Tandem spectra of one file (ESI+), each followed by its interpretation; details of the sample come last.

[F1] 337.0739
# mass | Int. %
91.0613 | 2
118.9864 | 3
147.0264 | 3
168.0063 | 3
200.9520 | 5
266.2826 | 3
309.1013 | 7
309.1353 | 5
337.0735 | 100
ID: No annotation. Elutes at 548 s.

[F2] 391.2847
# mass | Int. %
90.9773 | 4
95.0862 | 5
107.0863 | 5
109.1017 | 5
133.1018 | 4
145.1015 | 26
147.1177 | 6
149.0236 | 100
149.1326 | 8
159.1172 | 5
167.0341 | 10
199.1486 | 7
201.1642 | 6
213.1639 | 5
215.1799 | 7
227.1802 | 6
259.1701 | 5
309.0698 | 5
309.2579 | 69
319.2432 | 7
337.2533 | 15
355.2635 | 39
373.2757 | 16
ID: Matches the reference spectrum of 12-Ketolithocholic acid. Formula C24H38O4, ion [M+H]+, structure C12CCC3C(CC(=O)C4(C)C(C(C)CCC(=O)O)CCC34)C1(C)CCC(O)C2. Belongs to Steroids and steroid derivatives. Elutes at 503 s.
Peaks:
  m/z 95.0862 C7H11+
  m/z 107.0863 C8H11+
  m/z 109.1017 C8H13+
  m/z 133.1018 C10H13+
  m/z 145.1015 C11H13+
  m/z 147.1177 C11H15+
  m/z 149.0236 C8H5O3+
  m/z 149.1326 C11H17+
  m/z 159.1172 C12H15+
  m/z 167.0341 C8H7O4+
  m/z 199.1486 C15H19+
  m/z 201.1642 C15H21+
  m/z 213.1639 C16H21+
  m/z 215.1799 C16H23+
  m/z 227.1802 C17H23+
  m/z 259.1701 C17H23O2+
  m/z 319.2432 C24H31+
  m/z 337.2533 C24H33O+
  m/z 373.2757 C24H37O3+

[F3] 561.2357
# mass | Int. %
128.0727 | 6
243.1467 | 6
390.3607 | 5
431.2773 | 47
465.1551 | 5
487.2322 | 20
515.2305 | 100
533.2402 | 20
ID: Not annotated. Elutes at 413 s.

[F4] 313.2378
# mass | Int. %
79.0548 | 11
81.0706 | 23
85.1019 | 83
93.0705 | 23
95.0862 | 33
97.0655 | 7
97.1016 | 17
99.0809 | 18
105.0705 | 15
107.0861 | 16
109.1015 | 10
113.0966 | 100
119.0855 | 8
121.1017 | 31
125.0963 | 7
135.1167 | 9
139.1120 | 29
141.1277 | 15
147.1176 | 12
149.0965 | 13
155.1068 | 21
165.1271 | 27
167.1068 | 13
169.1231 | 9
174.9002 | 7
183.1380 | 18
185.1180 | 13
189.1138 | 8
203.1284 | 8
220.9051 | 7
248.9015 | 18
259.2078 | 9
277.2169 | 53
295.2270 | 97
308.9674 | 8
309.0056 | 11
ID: The ion is C18H33O4+. Elutes at 435 s.
Peaks:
  m/z 79.0548 C6H7+
  m/z 81.0706 C6H9+
  m/z 85.1019 C6H13+
  m/z 93.0705 C7H9+
  m/z 95.0862 C7H11+
  m/z 97.0655 C6H9O+
  m/z 97.1016 C7H13+
  m/z 99.0809 C6H11O+
  m/z 105.0705 C8H9+
  m/z 107.0861 C8H11+
  m/z 109.1015 C8H13+
  m/z 113.0966 C7H13O+
  m/z 119.0855 C9H11+
  m/z 121.1017 C9H13+
  m/z 125.0963 C8H13O+
  m/z 135.1167 C10H15+
  m/z 139.1120 C9H15O+
  m/z 141.1277 C9H17O+
  m/z 147.1176 C11H15+
  m/z 149.0965 C10H13O+
  m/z 155.1068 C9H15O2+
  m/z 167.1068 C10H15O2+
  m/z 169.1231 C10H17O2+
  m/z 183.1380 C11H19O2+
  m/z 185.1180 C10H17O3+
  m/z 189.1138 C9H17O4+
  m/z 203.1284 C10H19O4+
  m/z 259.2078 C18H27O+
  m/z 277.2169 C18H29O2+
Structure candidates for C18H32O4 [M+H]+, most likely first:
  10,12-dioxooctadecanoic acid, CCCCCCC(=O)CC(=O)CCCCCCCCC(=O)O (13%)
  something else (87%)

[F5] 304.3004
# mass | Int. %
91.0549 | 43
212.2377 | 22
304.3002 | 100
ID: The ion is C21H38N+. Class: Benzene and substituted derivatives. Elutes at 563 s.
Peaks:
  m/z 91.0549 C7H7+
  m/z 212.2377 C14H30N+
  m/z 304.3002 C21H38N+ precursor

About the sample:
Species: Mus musculus
MS platform: Q Exactive
Health: healthy
Time: day 96
Material: feces
Extract: methanol-water (4:1)
Treatment: iron-enriched diet (0.6% Fe)
Method: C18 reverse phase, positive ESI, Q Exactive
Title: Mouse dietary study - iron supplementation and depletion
Keywords: Dietary study, iron, metals
